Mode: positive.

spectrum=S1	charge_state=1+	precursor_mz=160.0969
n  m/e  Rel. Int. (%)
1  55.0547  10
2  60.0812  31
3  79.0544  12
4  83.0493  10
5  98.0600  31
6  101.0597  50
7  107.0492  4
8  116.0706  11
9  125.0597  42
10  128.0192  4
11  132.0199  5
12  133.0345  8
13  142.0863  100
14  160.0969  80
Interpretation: Likely formula C7H13NO3 ([M+H]+, ion C7H14NO3+). Estimated probability 0.75. It comes off at 0.3 min.
Assigned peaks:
160.0969 C7H14NO3+ (precursor)
142.0863 C7H12NO2+ (H2O lost)
125.0597 C7H9O2+ (H2O + NH3 lost)
116.0706 C5H10NO2+ (C2H4O lost)
107.0492 C7H7O+ (2 H2O + NH3 lost)
101.0597 C5H9O2+ (C2H5NO lost)
98.0600 C5H8NO+ (C2H6O2 lost)
83.0493 C5H7O+ (C2H7NO2 lost)
79.0544 C6H7+ (CH7NO3 lost)
60.0812 C3H10N+
55.0547 C4H7+

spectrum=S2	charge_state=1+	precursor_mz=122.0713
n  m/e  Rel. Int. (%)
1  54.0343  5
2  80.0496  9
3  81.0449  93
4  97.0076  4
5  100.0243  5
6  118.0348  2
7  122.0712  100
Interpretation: Composition C6H8N3+; not identified further. Estimated probability 1.00. It comes off at 0.3 min.
Assigned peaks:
122.0712 C6H8N3+ (precursor)
81.0449 C4H5N2+ (C2H3N lost)
80.0496 C5H6N+ (CH2N2 lost)
54.0343 C3H4N+ (C3H4N2 lost)

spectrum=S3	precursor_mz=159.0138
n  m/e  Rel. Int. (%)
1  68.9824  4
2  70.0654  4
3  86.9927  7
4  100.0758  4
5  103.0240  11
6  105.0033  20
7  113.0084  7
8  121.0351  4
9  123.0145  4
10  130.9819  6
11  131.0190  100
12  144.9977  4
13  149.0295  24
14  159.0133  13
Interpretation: No confident match or formula. It comes off at 0.3 min.

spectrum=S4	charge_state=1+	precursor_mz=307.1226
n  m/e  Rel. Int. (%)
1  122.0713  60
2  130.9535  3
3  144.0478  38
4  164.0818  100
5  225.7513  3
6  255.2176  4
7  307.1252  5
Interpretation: Likely formula C14H19N4O2S ([M]+, ion C14H19N4O2S+). Likely class: Diazines. Estimated probability 0.99. It comes off at 0.4 min.
Assigned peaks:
307.1252 C14H19N4O2S+ (precursor)
164.0818 C8H10N3O+
144.0478 C6H10NOS+
122.0713 C6H8N3+
Possible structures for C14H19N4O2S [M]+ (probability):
20% CC(=O)Nc1nc(C)ncc1C[n+]1csc(CCO)c1C (in silico)
9% CC(=O)OCCc1sc[n+](Cc2cnc(C)nc2N)c1C
3% CC(=O)Nc1ccc(C[n+]2csc(CCO)c2C)c(N)n1
68% not listed

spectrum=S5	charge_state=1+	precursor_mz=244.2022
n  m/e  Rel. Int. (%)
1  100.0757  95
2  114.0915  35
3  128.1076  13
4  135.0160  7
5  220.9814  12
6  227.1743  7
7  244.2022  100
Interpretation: Likely formula C12H25N3O2 ([M+H]+, ion C12H26N3O2+). Likely class: Carboxylic acids and derivatives. Estimated probability 0.95. It comes off at 0.4 min.
Assigned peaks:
244.2022 C12H26N3O2+ (precursor)
128.1076 C7H14NO+
114.0915 C6H12NO+
100.0757 C5H10NO+
Possible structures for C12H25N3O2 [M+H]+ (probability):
11% CCC(=O)NCCCCNCCCNC(C)=O (in silico)
5% CCC(=O)NCCCNCCCCNC(C)=O (in silico)
84% not listed

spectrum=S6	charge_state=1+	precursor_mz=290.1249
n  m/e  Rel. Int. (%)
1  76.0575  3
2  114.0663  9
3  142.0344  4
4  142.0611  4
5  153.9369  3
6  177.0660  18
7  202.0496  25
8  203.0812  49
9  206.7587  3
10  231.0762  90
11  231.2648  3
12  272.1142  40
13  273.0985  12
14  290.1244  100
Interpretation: Likely formula C13H15N5O3 ([M+H]+, ion C13H16N5O3+). Estimated probability 0.90. It comes off at 1.0 min.
Assigned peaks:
290.1244 C13H16N5O3+ (precursor)
273.0985 C13H13N4O3+ (NH3 lost)
272.1142 C13H14N5O2+ (H2O lost)
231.0762 C12H11N2O3+ (CH5N3 lost)
203.0812 C11H11N2O2+ (C2H5N3O lost)
202.0496 C11H8NO3+ (C2H8N4 lost)
177.0660 C9H9N2O2+
142.0611 C5H8N3O2+
114.0663 C4H8N3O+

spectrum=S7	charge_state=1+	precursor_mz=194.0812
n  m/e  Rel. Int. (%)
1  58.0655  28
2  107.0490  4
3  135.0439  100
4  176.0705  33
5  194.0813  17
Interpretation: Composition C10H12NO3+; not identified further. Estimated probability 0.99. It comes off at 1.1 min.
Assigned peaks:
194.0813 C10H12NO3+ (precursor)
176.0705 C10H10NO2+ (H2O lost)
135.0439 C8H7O2+ (C2H5NO lost)
107.0490 C7H7O+ (C3H5NO2 lost)
58.0655 C3H8N+
Possible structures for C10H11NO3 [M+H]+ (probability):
22% Phenylacetylglycine, O=C(O)CNC(=O)Cc1ccccc1
78% not listed

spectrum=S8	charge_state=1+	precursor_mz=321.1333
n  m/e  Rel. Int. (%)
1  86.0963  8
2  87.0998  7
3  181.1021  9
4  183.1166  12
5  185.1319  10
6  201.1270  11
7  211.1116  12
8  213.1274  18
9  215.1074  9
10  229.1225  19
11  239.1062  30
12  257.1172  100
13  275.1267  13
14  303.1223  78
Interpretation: Likely formula C17H20O6 ([M+H]+, ion C17H21O6+). Estimated probability 0.96. It comes off at 2.5 min.
Assigned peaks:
303.1223 C17H19O5+ (H2O lost)
257.1172 C16H17O3+ (CH2O2 + H2O lost)
239.1062 C16H15O2+ (CH6O4 lost)
229.1225 C15H17O2+ (C2H4O4 lost)
215.1074 C14H15O2+
213.1274 C15H17O+
211.1116 C15H15O+
201.1270 C14H17O+
185.1319 C14H17+
183.1166 C14H15+
181.1021 C14H13+
Possible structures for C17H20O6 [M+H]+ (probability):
7% CC12C(=O)OC3CC4=C(O)C(=O)CCC4C4(CCC1(O)OC4)C32
4% CCC1OC(=O)C2=C1CC1OC(=O)C3(C)C(O)C4OC4C2(C)C13
89% not listed

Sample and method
Source given for the study: environmental samples
Mass spectrometer: Q Exactive
Study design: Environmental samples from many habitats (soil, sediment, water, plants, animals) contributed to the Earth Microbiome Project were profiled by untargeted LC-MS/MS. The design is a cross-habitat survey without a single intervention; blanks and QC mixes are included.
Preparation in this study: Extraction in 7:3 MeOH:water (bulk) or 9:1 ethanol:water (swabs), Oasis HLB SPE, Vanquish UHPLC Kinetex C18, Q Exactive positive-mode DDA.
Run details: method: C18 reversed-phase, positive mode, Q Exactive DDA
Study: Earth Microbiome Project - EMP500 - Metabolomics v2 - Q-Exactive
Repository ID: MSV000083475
